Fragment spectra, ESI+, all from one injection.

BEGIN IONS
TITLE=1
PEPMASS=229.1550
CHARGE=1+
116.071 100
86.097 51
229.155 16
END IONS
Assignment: Likely formula C11H20N2O3 ([M+H]+, ion C11H21N2O3+). tR 1.0 min.
Peaks:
86.097 C5H12N+
116.071 C5H10NO2+
229.155 C11H21N2O3+ precursor
Structure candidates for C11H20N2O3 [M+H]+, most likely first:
H-Ile-Pro-OH, CCC(C)C(N)C(=O)N1CCCC1C(=O)O (29%)
Leucylproline, CC(C)CC(N)C(=O)N1CCCC1C(=O)O (17%)
something else (54%)

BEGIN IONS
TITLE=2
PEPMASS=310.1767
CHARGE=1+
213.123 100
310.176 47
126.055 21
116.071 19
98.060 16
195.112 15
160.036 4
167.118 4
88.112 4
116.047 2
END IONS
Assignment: The ion is C15H24N3O4+. Class: Polypeptides. tR 0.4 min.
Peaks:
98.060 C5H8NO+
116.071 C5H10NO2+
126.055 C6H8NO2+
195.112 C10H15N2O2+
213.123 C10H17N2O3+
310.176 C15H24N3O4+ precursor

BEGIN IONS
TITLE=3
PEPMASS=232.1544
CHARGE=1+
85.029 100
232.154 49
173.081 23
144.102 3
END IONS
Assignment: The ion is C11H22NO4+. tR 0.5 min.
Peaks:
85.029 C4H5O2+
173.081 C8H13O4+
232.154 C11H22NO4+ precursor

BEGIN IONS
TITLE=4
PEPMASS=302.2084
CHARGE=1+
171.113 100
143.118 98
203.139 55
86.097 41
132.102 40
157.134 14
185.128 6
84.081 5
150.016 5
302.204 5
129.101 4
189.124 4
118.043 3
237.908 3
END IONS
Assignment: Likely formula C14H27N3O4 ([M+H]+, ion C14H28N3O4+). Class: Polypeptides. tR 2.2 min.
Peaks:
84.081 C5H10N+
86.097 C5H12N+
129.101 C6H13N2O+
132.102 C6H14NO2+
143.118 C7H15N2O+
157.134 C8H17N2O+
171.113 C8H15N2O2+
185.128 C9H17N2O2+
203.139 C9H19N2O3+
302.204 C14H28N3O4+ precursor
Structure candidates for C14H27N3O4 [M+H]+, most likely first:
Val-Ala-Ile, CCC(C)C(NC(=O)C(C)NC(=O)C(N)C(C)C)C(=O)O (12%)
Val-Ala-Leu, CC(C)CC(NC(=O)C(C)NC(=O)C(N)C(C)C)C(=O)O (9%)
something else (79%)

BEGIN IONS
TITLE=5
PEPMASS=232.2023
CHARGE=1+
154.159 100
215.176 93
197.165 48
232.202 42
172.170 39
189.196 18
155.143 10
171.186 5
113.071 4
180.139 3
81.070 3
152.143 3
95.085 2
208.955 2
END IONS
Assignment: Likely formula C11H25N3O2 ([M+H]+, ion C11H26N3O2+). tR 2.1 min.
Peaks:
113.071 C5H9N2O+
154.159 C10H20N+
155.143 C10H19O+
171.186 C10H23N2+
172.170 C10H22NO+
189.196 C10H25N2O+
197.165 C11H21N2O+
215.176 C11H23N2O2+
232.202 C11H26N3O2+ precursor

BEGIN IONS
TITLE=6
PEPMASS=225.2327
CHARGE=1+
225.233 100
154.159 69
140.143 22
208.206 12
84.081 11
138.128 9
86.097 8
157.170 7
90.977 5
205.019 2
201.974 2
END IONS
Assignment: Likely formula C14H28N2 ([M+H]+, ion C14H29N2+). tR 1.8 min.
Peaks:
84.081 C5H10N+
86.097 C5H12N+
138.128 C9H16N+
140.143 C9H18N+
154.159 C10H20N+
157.170 C9H21N2+
208.206 C14H26N+
225.233 C14H29N2+ precursor

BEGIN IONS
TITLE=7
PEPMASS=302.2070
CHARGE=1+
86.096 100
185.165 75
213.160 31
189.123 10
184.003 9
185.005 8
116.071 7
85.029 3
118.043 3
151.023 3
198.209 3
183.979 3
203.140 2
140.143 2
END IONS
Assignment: Likely formula C14H27N3O4 ([M+H]+, ion C14H28N3O4+). Class: Polypeptides. tR 0.7 min.
Peaks:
86.096 C5H12N+
116.071 C5H10NO2+
185.165 C10H21N2O+
189.123 C8H17N2O3+
213.160 C11H21N2O2+

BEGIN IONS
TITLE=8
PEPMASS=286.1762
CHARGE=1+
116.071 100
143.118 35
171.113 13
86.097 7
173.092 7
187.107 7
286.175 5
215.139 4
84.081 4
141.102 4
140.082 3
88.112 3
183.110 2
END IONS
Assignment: Likely formula C13H23N3O4 ([M+H]+, ion C13H24N3O4+). Class: Carboxylic acids and derivatives. tR 0.6 min.
Peaks:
86.097 C5H12N+
116.071 C5H10NO2+
143.118 C7H15N2O+
171.113 C8H15N2O2+
173.092 C7H13N2O3+
187.107 C8H15N2O3+
215.139 C10H19N2O3+
286.175 C13H24N3O4+ precursor
Structure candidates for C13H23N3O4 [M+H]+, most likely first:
Gly-Leu-Pro, CC(C)CC(NC(=O)CN)C(=O)N1CCCC1C(=O)O (14%)
Ala-Val-Pro, CC(N)C(=O)NC(C(=O)N1CCCC1C(=O)O)C(C)C (9%)
Gly-Ile-Pro, CCC(C)C(NC(=O)CN)C(=O)N1CCCC1C(=O)O (6%)
CC(C)CC(N)C(=O)NCC(=O)N1CCCC1C(=O)O (6%)
Val-Ala-Pro, CC(NC(=O)C(N)C(C)C)C(=O)N1CCCC1C(=O)O (3%)
something else (62%)

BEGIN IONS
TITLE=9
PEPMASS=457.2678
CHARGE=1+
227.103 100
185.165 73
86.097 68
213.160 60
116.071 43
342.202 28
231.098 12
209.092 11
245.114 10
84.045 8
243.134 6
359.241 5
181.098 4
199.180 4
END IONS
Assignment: Likely formula C21H36N4O7 ([M+H]+, ion C21H37N4O7+). tR 2.2 min.
Peaks:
84.045 C4H6NO+
86.097 C5H12N+
116.071 C5H10NO2+
181.098 C9H13N2O2+
185.165 C10H21N2O+
199.180 C11H23N2O+
209.092 C10H13N2O3+
213.160 C11H21N2O2+
227.103 C10H15N2O4+
231.098 C9H15N2O5+
243.134 C11H19N2O4+
245.114 C10H17N2O5+
342.202 C16H28N3O5+
Structure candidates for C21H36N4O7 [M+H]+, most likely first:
CC(C)CC(NC(=O)C(N)C(C)C)C(=O)NC(CCC(=O)O)C(=O)N1CCCC1C(=O)O (in silico) (8%)
CCC(C)C(NC(=O)C(N)C(C)C)C(=O)NC(CCC(=O)O)C(=O)N1CCCC1C(=O)O (in silico) (5%)
something else (87%)

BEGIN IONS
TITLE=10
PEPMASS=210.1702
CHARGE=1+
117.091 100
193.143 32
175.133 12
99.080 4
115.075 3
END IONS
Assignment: Likely formula C9H20O4 ([M+NH4]+, ion C9H24NO4+). Class: Organooxygen compounds. tR 2.1 min.
Peaks:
117.091 C6H13O2+
175.133 C9H19O3+
193.143 C9H21O4+
Structure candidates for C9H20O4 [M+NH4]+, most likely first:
1-[2-(2-hydroxypropoxy)propoxy]propan-2-ol, CC(O)COCC(C)OCC(C)O (12%)
3-[3-(3-hydroxypropoxy)propoxy]propan-1-ol, OCCCOCCCOCCCO (8%)
something else (80%)

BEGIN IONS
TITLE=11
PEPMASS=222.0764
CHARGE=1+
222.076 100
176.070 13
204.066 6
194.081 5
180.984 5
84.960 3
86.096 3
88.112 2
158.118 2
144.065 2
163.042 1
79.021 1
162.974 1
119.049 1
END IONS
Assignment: The ion is C11H12NO4+. tR 0.5 min.
Peaks:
119.049 C8H7O+
176.070 C10H10NO2+
194.081 C10H12NO3+
204.066 C11H10NO3+
222.076 C11H12NO4+ precursor

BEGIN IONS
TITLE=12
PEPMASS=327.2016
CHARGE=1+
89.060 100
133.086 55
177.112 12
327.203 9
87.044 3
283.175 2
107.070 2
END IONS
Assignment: The ion is C14H31O8+. Class: Organooxygen compounds. tR 2.1 min.
Peaks:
89.060 C4H9O2+
133.086 C6H13O3+
177.112 C8H17O4+
327.203 C14H31O8+ precursor

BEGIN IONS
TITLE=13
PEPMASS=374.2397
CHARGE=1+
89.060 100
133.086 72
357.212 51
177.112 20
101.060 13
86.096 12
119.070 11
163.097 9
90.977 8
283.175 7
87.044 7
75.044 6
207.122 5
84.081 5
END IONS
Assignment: Likely formula C15H32O9 ([M+NH4]+, ion C15H36NO9+). Class: Glycerolipids. tR 2.1 min.
Peaks:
75.044 C3H7O2+
87.044 C4H7O2+
89.060 C4H9O2+
101.060 C5H9O2+
119.070 C5H11O3+
133.086 C6H13O3+
163.097 C7H15O4+
177.112 C8H17O4+
283.175 C12H27O7+
357.212 C15H33O9+

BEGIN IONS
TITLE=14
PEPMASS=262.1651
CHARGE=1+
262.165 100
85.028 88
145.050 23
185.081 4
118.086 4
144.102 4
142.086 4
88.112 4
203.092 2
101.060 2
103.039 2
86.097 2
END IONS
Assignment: Fragments are those of a acylcarnitine. Mass fits CAR 5:0;O, C12H23NO5, as [M+H]+. tR 0.5 min.
Peaks:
85.028 C4H5O2+
88.112 C5H14N+
118.086 C5H12NO2+
142.086 C7H12NO2+
144.102 C7H14NO2+
145.050 C6H9O4+
185.081 C9H13O4+
262.165 C12H24NO5+ precursor

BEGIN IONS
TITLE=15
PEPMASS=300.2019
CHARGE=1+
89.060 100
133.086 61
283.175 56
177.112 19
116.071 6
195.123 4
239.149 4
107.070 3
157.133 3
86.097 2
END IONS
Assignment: Hexaethylene glycol, OCCOCCOCCOCCOCCOCCO; C12H26O7, [M+NH4]+. No standard was run. Class: Organooxygen compounds. tR 1.8 min.
Peaks:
89.060 C4H9O2+
133.086 C6H13O3+
195.123 C8H19O5+
283.175 C12H27O7+
Structure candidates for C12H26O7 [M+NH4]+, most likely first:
Hexaethylene glycol, OCCOCCOCCOCCOCCOCCO (95%)
something else (5%)

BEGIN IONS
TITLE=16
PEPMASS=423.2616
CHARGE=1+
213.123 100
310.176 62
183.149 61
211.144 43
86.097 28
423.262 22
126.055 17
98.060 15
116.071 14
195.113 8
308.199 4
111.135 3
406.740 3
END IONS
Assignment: Likely formula C21H34N4O5 ([M+H]+, ion C21H35N4O5+). Class: Polypeptides. tR 1.9 min.
Peaks:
86.097 C5H12N+
98.060 C5H8NO+
116.071 C5H10NO2+
126.055 C6H8NO2+
183.149 C10H19N2O+
195.113 C10H15N2O2+
211.144 C11H19N2O2+
213.123 C10H17N2O3+
310.176 C15H24N3O4+
423.262 C21H35N4O5+ precursor
Structure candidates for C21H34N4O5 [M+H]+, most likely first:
CC(C)CC(N)C(=O)N1CCCC1C(=O)N1CCCC1C(=O)N1CCCC1C(=O)O (in silico) (12%)
CCC(C)C(N)C(=O)N1CCCC1C(=O)N1CCCC1C(=O)N1CCCC1C(=O)O (in silico) (9%)
something else (79%)

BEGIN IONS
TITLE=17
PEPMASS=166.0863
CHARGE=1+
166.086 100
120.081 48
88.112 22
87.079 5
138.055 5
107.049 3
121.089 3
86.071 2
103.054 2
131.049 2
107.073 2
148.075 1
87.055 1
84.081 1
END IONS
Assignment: The ion is C9H12NO2+. tR 0.5 min.
Peaks:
103.054 C8H7+
107.049 C7H7O+
120.081 C8H10N+
138.055 C7H8NO2+
166.086 C9H12NO2+ precursor
Structure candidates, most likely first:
Cinnamic acid, O=C(O)C=Cc1ccccc1 as [M+NH4]+ (29%)
Phenylalanine, NC(Cc1ccccc1)C(=O)O as [M+H]+ (12%)
something else (59%)

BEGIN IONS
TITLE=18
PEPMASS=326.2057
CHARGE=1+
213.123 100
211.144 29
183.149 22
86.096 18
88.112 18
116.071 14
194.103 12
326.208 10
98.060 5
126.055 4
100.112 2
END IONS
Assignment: Likely formula C16H27N3O4 ([M+H]+, ion C16H28N3O4+). Class: Polypeptides. tR 0.5 min.
Peaks:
86.096 C5H12N+
88.112 C5H14N+
98.060 C5H8NO+
116.071 C5H10NO2+
183.149 C10H19N2O+
211.144 C11H19N2O2+
213.123 C10H17N2O3+
326.208 C16H28N3O4+ precursor
Structure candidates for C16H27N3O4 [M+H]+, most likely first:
Ile-Pro-Pro, CCC(C)C(N)C(=O)N1CCCC1C(=O)N1CCCC1C(=O)O (47%)
Leu-Pro-Pro, CC(C)CC(N)C(=O)N1CCCC1C(=O)N1CCCC1C(=O)O (32%)
something else (21%)

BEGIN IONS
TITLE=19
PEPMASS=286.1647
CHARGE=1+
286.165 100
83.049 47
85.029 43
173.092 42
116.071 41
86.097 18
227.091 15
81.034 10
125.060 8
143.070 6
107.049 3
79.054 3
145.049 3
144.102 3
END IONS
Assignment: [M+H]+ of CAR 7:2;O, C14H23NO5 (rule-based lipid annotation). tR 1.2 min.
Peaks:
79.054 C6H7+
81.034 C5H5O+
83.049 C5H7O+
85.029 C4H5O2+
86.097 C5H12N+
107.049 C7H7O+
116.071 C5H10NO2+
125.060 C7H9O2+
143.070 C7H11O3+
144.102 C7H14NO2+
145.049 C6H9O4+
227.091 C11H15O5+
286.165 C14H24NO5+ precursor

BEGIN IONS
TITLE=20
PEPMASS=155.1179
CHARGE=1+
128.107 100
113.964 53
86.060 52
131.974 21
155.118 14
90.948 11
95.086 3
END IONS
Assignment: Likely formula C8H14N2O ([M+H]+, ion C8H15N2O+). tR 1.9 min.
Peaks:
86.060 C4H8NO+
128.107 C7H14NO+
155.118 C8H15N2O+ precursor
Structure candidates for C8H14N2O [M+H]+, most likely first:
4-propan-2-ylmorpholine-3-carbonitrile, CC(C)N1CCOCC1C#N (14%)
2-methyl-2-morpholin-4-ylpropanenitrile, CC(C)(C#N)N1CCOCC1 (3%)
something else (83%)

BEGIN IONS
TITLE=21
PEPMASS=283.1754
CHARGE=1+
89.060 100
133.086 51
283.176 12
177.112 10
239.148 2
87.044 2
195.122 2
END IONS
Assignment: Putatively Hexaethylene glycol (C12H26O7, [M+H]+): OCCOCCOCCOCCOCCOCCO. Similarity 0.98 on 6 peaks. May be an in-source fragment of scan 15. tR 1.9 min.
Peaks:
87.044 C4H7O2+
89.060 C4H9O2+
133.086 C6H13O3+
177.112 C8H17O4+
195.122 C8H19O5+
239.148 C10H23O6+
283.176 C12H27O7+ precursor

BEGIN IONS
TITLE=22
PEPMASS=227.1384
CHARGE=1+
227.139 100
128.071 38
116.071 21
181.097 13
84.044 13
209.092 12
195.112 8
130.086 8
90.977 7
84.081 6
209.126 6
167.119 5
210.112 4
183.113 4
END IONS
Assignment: Likely formula C11H18N2O3 ([M+H]+, ion C11H19N2O3+). Class: Carboxylic acids and derivatives. tR 0.5 min.
Peaks:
84.044 C4H6NO+
84.081 C5H10N+
116.071 C5H10NO2+
128.071 C6H10NO2+
130.086 C6H12NO2+
167.119 C9H15N2O+
181.097 C9H13N2O2+
183.113 C9H15N2O2+
195.112 C10H15N2O2+
210.112 C11H16NO3+
227.139 C11H19N2O3+ precursor
Structure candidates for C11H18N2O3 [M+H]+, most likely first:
1-[(3S)-piperidine-3-carbonyl]pyrrolidine-2-carboxylic acid, O=C(O)C1CCCN1C(=O)C1CCCNC1 (21%)
something else (79%)

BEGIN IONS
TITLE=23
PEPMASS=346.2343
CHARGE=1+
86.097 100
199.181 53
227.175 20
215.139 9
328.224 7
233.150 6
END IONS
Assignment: Likely formula C16H31N3O5 ([M+H]+, ion C16H32N3O5+). Class: Polypeptides. tR 1.7 min.
Peaks:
86.097 C5H12N+
199.181 C11H23N2O+
215.139 C10H19N2O3+
227.175 C12H23N2O2+
233.150 C10H21N2O4+
328.224 C16H30N3O4+

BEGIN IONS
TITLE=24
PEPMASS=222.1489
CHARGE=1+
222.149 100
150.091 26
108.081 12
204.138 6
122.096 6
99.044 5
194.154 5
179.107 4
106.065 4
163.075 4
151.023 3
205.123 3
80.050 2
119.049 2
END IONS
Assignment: The ion is C13H20NO2+. tR 2.2 min.
Peaks:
80.050 C5H6N+
99.044 C5H7O2+
106.065 C7H8N+
108.081 C7H10N+
119.049 C8H7O+
122.096 C8H12N+
150.091 C9H12NO+
163.075 C10H11O2+
179.107 C11H15O2+
194.154 C12H20NO+
204.138 C13H18NO+
205.123 C13H17O2+
222.149 C13H20NO2+ precursor

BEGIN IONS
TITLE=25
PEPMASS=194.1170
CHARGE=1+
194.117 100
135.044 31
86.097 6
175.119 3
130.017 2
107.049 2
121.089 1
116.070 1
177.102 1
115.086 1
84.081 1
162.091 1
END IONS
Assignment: The ion is C11H16NO2+. tR 0.4 min.
Peaks:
86.097 C5H12N+
107.049 C7H7O+
135.044 C8H7O2+
194.117 C11H16NO2+ precursor
Structure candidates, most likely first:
isoproterenol, CC(C)NCC(O)c1ccc(O)c(O)c1 as [M+H-H2O]+ (30%)
2-phenyl-2-(propan-2-ylamino)acetic acid, CC(C)NC(C(=O)O)c1ccccc1 as [M+H]+ (4%)
something else (66%)

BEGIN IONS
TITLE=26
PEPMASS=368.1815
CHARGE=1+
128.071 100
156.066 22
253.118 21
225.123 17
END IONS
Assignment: Likely formula C17H25N3O6 ([M+H]+, ion C17H26N3O6+). tR 2.3 min.
Peaks:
128.071 C6H10NO2+
156.066 C7H10NO3+
225.123 C11H17N2O3+
253.118 C12H17N2O4+
Structure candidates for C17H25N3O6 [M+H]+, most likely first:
COC(=O)N1CCCC1C(=O)N1CCCC1C(=O)N1CCCC1C(=O)O (in silico) (17%)
something else (83%)

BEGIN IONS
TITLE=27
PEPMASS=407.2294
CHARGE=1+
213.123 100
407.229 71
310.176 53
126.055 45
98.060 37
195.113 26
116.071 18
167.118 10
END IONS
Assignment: Likely formula C20H30N4O5 ([M+H]+, ion C20H31N4O5+). tR 0.6 min.
Peaks:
98.060 C5H8NO+
116.071 C5H10NO2+
126.055 C6H8NO2+
167.118 C9H15N2O+
195.113 C10H15N2O2+
213.123 C10H17N2O3+
310.176 C15H24N3O4+
407.229 C20H31N4O5+ precursor
Structure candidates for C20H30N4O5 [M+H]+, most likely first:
O=C(O)C1CCCN1C(=O)C1CCCN1C(=O)C1CCCN1C(=O)C1CCCN1 (in silico) (22%)
O=C(OC(=O)C1CCCN1C(=O)C1CCCN1)C1CCCN1C(=O)C1CCCN1 (4%)
something else (74%)

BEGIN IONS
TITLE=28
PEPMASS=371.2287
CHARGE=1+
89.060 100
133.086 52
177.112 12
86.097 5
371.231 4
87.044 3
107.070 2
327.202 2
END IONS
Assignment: Octaethylene glycol, OCCOCCOCCOCCOCCOCCOCCOCCO; C16H34O9, [M+H]+. No standard was run. Class: Organooxygen compounds. tR 2.3 min.
Peaks:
89.060 C4H9O2+
133.086 C6H13O3+
177.112 C8H17O4+
371.231 C16H35O9+ precursor
Structure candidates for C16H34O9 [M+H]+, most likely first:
Octaethylene glycol, OCCOCCOCCOCCOCCOCCOCCOCCO (92%)
something else (8%)

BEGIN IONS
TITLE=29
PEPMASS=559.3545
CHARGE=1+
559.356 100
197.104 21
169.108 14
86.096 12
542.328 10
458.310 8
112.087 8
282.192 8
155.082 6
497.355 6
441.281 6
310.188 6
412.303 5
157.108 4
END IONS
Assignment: Likely formula C24H46N8O7 ([M+H]+, ion C24H47N8O7+). Class: Polypeptides. tR 2.2 min.
Peaks:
86.096 C5H12N+
112.087 C5H10N3+
155.082 C7H11N2O2+
157.108 C6H13N4O+
169.108 C7H13N4O+
197.104 C8H13N4O2+
441.281 C20H37N6O5+
458.310 C20H40N7O5+
497.355 C23H45N8O4+
542.328 C24H44N7O7+
559.356 C24H47N8O7+ precursor

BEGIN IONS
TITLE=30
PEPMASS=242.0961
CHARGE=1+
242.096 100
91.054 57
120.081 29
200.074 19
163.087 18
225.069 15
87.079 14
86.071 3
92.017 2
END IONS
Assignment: Likely formula C10H15N3O2S ([M+H]+, ion C10H16N3O2S+). Class: Benzene and substituted derivatives. tR 1.2 min.
Peaks:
86.071 C3H8N3+
91.054 C7H7+
120.081 C8H10N+
163.087 C9H11N2O+
200.074 C9H14NO2S+
225.069 C10H13N2O2S+
242.096 C10H16N3O2S+ precursor
Structure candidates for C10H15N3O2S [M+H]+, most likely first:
2-(2-benzylsulfonylethyl)guanidine, NC(N)=NCCS(=O)(=O)Cc1ccccc1 (47%)
something else (53%)

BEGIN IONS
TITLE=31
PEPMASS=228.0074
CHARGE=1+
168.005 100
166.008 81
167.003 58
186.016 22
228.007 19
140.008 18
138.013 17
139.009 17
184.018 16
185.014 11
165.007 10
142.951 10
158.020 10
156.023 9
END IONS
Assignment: Formula C7H5N3O4S ([M+H]+), rings plus double bonds: 7. No structure assigned. tR 0.4 min.
Peaks:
138.013 C5H4N3S+
139.009 C6H5NOS+•
156.023 C5H6N3OS+
158.020 C4H4N3O4+
166.008 C6H4N3OS+
184.018 C6H6N3O2S+
228.007 C7H6N3O4S+ precursor

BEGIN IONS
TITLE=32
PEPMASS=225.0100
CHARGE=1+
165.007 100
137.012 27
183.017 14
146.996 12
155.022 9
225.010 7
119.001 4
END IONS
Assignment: Best ion formula, uncertain: C7H10KN2O2S+. tR 0.3 min.
Peaks:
119.001 C4H4KN2+
137.012 C4H6KN2O+
146.996 C5H4KN2O+
155.022 C4H8KN2O2+
165.007 C5H6KN2O2+
225.010 C7H10KN2O2S+ precursor

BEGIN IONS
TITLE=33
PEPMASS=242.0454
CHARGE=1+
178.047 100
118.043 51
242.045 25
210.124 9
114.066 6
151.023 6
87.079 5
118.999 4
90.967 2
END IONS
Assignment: Best formula C8H10F3NO2S as [M+H]+; not identified further. tR 0.6 min.
Peaks:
151.023 C5H8FO2S+
178.047 C7H7F3NO+
242.045 C8H11F3NO2S+ precursor

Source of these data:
Species: Tunicata
Acquired on: Q Exactive
Preparation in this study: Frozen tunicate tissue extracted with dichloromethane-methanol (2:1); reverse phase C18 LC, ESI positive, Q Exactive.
Extract: dichloromethane-methanol (2:1)
Method: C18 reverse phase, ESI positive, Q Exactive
Material: tunicate tissue
Strain: Didemnum sp - Black and cream patch
Data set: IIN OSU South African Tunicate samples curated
